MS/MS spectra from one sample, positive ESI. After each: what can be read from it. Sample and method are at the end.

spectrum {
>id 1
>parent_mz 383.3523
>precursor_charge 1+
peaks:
95.086 0.28 (C7H11+)
97.101 0.14 (C7H13+)
99.081 1.00 (C6H11O+)
109.101 0.21 (C8H13+)
111.117 0.10 (C8H15+)
117.091 0.07 (C6H13O2+)
123.117 0.13 (C9H15+)
137.133 0.07 (C10H17+)
247.243 0.04
267.269 0.08 (C18H35O+)
}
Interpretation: Ion C24H47O3+, likely [M+H]+ of C24H46O3; structure open. Estimated probability 0.89. Retention 51.7 min.

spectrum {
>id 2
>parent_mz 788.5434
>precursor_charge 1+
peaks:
95.086 0.08 (C7H11+)
109.101 0.06 (C8H13+)
121.101 0.05 (C9H13+)
135.117 0.05 (C10H15+)
184.073 1.00
185.077 0.06
265.253 0.15 (C18H33O+)
339.289 0.07 (C21H39O3+)
352.285 0.06 (C21H38NO3+)
603.535 0.77 (C39H71O4+)
}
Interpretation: Level 3: PS 36:2 | C42H78NO10P | [M+H]+. Sum composition; the individual chains are not resolved. Retention 52.0 min.

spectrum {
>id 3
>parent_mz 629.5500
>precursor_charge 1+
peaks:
93.070 0.22 (C7H9+)
95.086 1.00 (C7H11+)
97.101 0.27 (C7H13+)
107.086 0.21 (C8H11+)
109.101 0.55 (C8H13+)
121.101 0.34 (C9H13+)
123.117 0.21 (C9H15+)
135.117 0.24 (C10H15+)
149.132 0.14 (C11H17+)
629.551 0.10 (precursor)
}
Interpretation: Ion formula probably C41H73O4+. Retention 52.0 min.

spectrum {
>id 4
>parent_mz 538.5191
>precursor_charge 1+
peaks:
149.045 0.09
256.264 0.15 (C16H34NO+)
264.269 0.32 (C18H34N+)
265.253 0.15 (C18H33O+)
282.280 0.32 (C18H36NO+)
299.062 0.08
300.290 0.49 (C18H38NO2+)
301.059 0.10
520.509 0.13 (C34H66NO2+ loss of H2O)
538.520 1.00 (precursor)
}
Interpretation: Lipid: Cer 18:1;O2/16:0 (C34H67NO3, [M+H]+). Double-bond positions are not determined. Retention 52.2 min.

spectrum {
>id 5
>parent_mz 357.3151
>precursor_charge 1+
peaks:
91.054 0.31 (C7H7+)
105.070 0.64 (C8H9+)
107.049 0.32 (C7H7O+)
117.070 0.26 (C9H9+)
129.070 0.21 (C10H9+)
131.086 0.12 (C10H11+)
133.065 1.00 (C9H9O+)
143.086 0.34 (C11H11+)
145.101 0.17 (C11H13+)
157.101 0.17 (C12H13+)
}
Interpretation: Ion formula probably C25H41O+. Estimated probability 0.78. Retention 52.4 min.

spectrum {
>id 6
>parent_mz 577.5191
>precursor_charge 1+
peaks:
93.070 0.16 (C7H9+)
95.086 1.00 (C7H11+)
97.101 0.44 (C7H13+)
109.101 0.61 (C8H13+)
111.117 0.17 (C8H15+)
121.101 0.41 (C9H13+)
123.117 0.23 (C9H15+)
135.117 0.31 (C10H15+)
149.132 0.15 (C11H17+)
577.518 0.20 (precursor)
}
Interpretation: The ion is C37H69O4+. Likely class: Glycerolipids. Estimated probability 1.00. Retention 52.4 min.

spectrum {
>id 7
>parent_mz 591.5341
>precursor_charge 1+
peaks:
95.086 0.45 (C7H11+)
97.101 0.25 (C7H13+)
109.101 0.29 (C8H13+)
111.117 0.14 (C8H15+)
121.101 0.17 (C9H13+)
123.117 0.18 (C9H15+)
135.117 0.15 (C10H15+)
265.253 0.12 (C18H33O+)
535.297 0.25
591.535 1.00 (precursor)
}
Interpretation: Ion C38H71O4+, likely [M+H-H2O]+ of C38H72O5; structure open. Likely class: Glycerolipids. Estimated probability 0.94. Retention 52.8 min.

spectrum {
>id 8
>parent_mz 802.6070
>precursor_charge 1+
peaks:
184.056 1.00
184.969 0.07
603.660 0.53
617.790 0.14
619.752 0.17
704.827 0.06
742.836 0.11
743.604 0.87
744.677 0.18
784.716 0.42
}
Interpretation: No annotation. Retention 53.0 min.

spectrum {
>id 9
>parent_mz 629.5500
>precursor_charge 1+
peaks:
93.070 0.28 (C7H9+)
95.086 0.98 (C7H11+)
97.101 0.40 (C7H13+)
107.086 0.25 (C8H11+)
109.101 0.64 (C8H13+)
121.101 0.40 (C9H13+)
123.117 0.28 (C9H15+)
135.117 0.33 (C10H15+)
149.132 0.19 (C11H17+)
629.551 1.00 (precursor)
}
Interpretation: Ion formula probably C41H73O4+. Retention 53.1 min.

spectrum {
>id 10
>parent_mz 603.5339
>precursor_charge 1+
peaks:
95.086 0.48 (C7H11+)
97.101 0.27 (C7H13+)
109.101 0.33 (C8H13+)
121.101 0.24 (C9H13+)
123.117 0.16 (C9H15+)
135.117 0.24 (C10H15+)
149.133 0.13 (C11H17+)
265.253 0.26 (C18H33O+)
341.305 0.15 (C21H41O3+)
603.536 1.00 (precursor)
}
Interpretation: Ion C39H71O4+, likely [M+H-H2O]+ of C39H72O5; structure open. Likely class: Glycerolipids. Estimated probability 0.96. Retention 53.2 min.

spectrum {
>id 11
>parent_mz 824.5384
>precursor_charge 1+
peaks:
102.055 0.01
120.966 0.16
124.037 0.06 (C4H7NNaO2+)
184.074 0.06
195.003 0.03
222.014 1.00 (C4H10NNaO6P+)
265.253 0.02
441.238 0.03
603.536 0.13
625.518 0.09
}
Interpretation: Ion C43H80NNaO10P+, likely [M+Na]+ of C43H80NO10P; structure open. Likely class: Glycerophospholipids. Estimated probability 0.96. Retention 53.2 min.
Possible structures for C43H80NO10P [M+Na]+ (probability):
- CCCCCCCCC=CCCCCCCCC(=O)OCC(COP(=O)(O)OCC(N)C(=O)OC)OC(=O)CCCCCCCC=CCCCCCCCC (25%)
- CCCCCCCCC=CCCCCCCCC(=O)OCC(COP(=O)(O)OCCNCC(=O)O)OC(=O)CCCCCCCC=CCCCCCCCC (in silico) (5%)
- not listed (70%)

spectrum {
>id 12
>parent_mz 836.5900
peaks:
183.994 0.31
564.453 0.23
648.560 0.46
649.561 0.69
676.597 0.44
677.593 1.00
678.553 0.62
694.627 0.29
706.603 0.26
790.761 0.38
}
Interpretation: Unassigned. Retention 53.5 min.

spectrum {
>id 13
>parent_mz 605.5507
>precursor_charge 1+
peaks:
95.086 0.45 (C7H11+)
97.101 0.25 (C7H13+)
109.101 0.31 (C8H13+)
111.117 0.12 (C8H15+)
121.101 0.11 (C9H13+)
123.117 0.15 (C9H15+)
135.117 0.11 (C10H15+)
137.132 0.08 (C10H17+)
265.253 0.16 (C18H33O+)
605.550 1.00 (precursor)
}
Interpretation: The ion is C39H73O4+. Likely class: Glycerolipids. Estimated probability 0.96. Retention 53.9 min.

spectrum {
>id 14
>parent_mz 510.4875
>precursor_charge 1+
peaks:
184.073 1.00
205.005 0.13
240.268 0.40 (C16H34N+)
254.249 0.30 (C16H32NO+)
264.268 0.36 (C18H34N+)
268.301 0.53 (C18H38N+)
282.280 0.88 (C18H36NO+)
296.332 0.34 (C20H42N+)
310.310 0.38 (C20H40NO+)
492.514 0.63
}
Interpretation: Fragments are those of a ceramide. Mass fits Cer 18:1;O2/14:0, C32H63NO3, as [M+H]+. Double-bond positions are not determined. Retention 54.0 min.

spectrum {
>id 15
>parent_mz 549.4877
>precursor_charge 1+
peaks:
95.086 0.76 (C7H11+)
97.101 0.34 (C7H13+)
109.101 0.51 (C8H13+)
111.117 0.20 (C8H15+)
121.101 0.33 (C9H13+)
123.117 0.29 (C9H15+)
135.117 0.27 (C10H15+)
237.221 0.17 (C16H29O+)
493.251 0.26
549.488 1.00 (precursor)
}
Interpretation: Ion C35H65O4+, likely [M+H-H2O]+ of C35H66O5; structure open. Likely class: Glycerolipids. Estimated probability 0.91. Retention 54.6 min.

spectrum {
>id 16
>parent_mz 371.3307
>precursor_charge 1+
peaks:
91.054 0.43 (C7H7+)
105.070 0.81 (C8H9+)
107.049 0.34 (C7H7O+)
117.070 0.32 (C9H9+)
129.070 0.26 (C10H9+)
131.086 0.14 (C10H11+)
133.065 1.00 (C9H9O+)
143.086 0.39 (C11H11+)
145.101 0.18 (C11H13+)
157.101 0.19 (C12H13+)
}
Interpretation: Ion formula probably C26H43O+. Estimated probability 0.78. Retention 54.8 min.

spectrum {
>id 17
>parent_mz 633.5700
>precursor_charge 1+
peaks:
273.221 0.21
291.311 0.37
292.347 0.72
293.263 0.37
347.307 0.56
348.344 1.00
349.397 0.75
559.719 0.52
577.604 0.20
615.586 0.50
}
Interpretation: No annotation. Retention 54.9 min.

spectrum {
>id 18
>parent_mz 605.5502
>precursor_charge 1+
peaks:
95.086 0.46 (C7H11+)
97.101 0.24 (C7H13+)
109.101 0.29 (C8H13+)
111.117 0.13 (C8H15+)
121.101 0.15 (C9H13+)
123.117 0.14 (C9H15+)
135.117 0.15 (C10H15+)
265.253 0.18 (C18H33O+)
267.268 0.09 (C18H35O+)
605.550 1.00 (precursor)
}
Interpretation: The ion is C39H73O4+. Likely class: Glycerolipids. Estimated probability 1.00. Retention 55.0 min.

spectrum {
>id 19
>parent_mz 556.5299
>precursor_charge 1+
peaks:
95.086 0.05 (C7H11+)
252.269 0.05 (C17H34N+)
256.264 0.17 (C16H34NO+)
264.269 0.41 (C18H34N+)
265.253 0.15 (C18H33O+)
282.279 0.63 (C18H36NO+)
300.290 0.67 (C18H38NO2+)
318.301 0.29 (C18H40NO3+)
520.509 0.20 (C34H66NO2+ loss of 2 H2O)
538.520 1.00 (C34H68NO3+ loss of H2O)
}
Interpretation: Ion C34H70NO4+, likely [M+H]+ of C34H69NO4; structure open. Likely class: Sphingolipids. Estimated probability 0.98. Retention 55.4 min.

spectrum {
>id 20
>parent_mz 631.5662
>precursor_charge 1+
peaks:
93.070 0.15 (C7H9+)
95.086 1.00 (C7H11+)
97.101 0.32 (C7H13+)
109.101 0.63 (C8H13+)
111.117 0.16 (C8H15+)
121.101 0.21 (C9H13+)
123.117 0.33 (C9H15+)
135.117 0.18 (C10H15+)
137.132 0.14 (C10H17+)
631.566 0.81 (precursor)
}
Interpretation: Ion formula probably C41H75O4+. Retention 55.5 min.

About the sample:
Organism: Homo sapiens
Instrument: LTQ Orbitrap Velos
Study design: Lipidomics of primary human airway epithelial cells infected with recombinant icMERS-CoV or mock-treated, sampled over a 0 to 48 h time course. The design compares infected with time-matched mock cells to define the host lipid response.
Sample metadata: treatment: icMERS-CoV infection; extract: MPLEx chloroform/methanol, lipid phase; method: lipidomics, positive mode, LC-MS/MS, LTQ Orbitrap Velos; material: primary human airway epithelial cells; time: 12 h
Dataset: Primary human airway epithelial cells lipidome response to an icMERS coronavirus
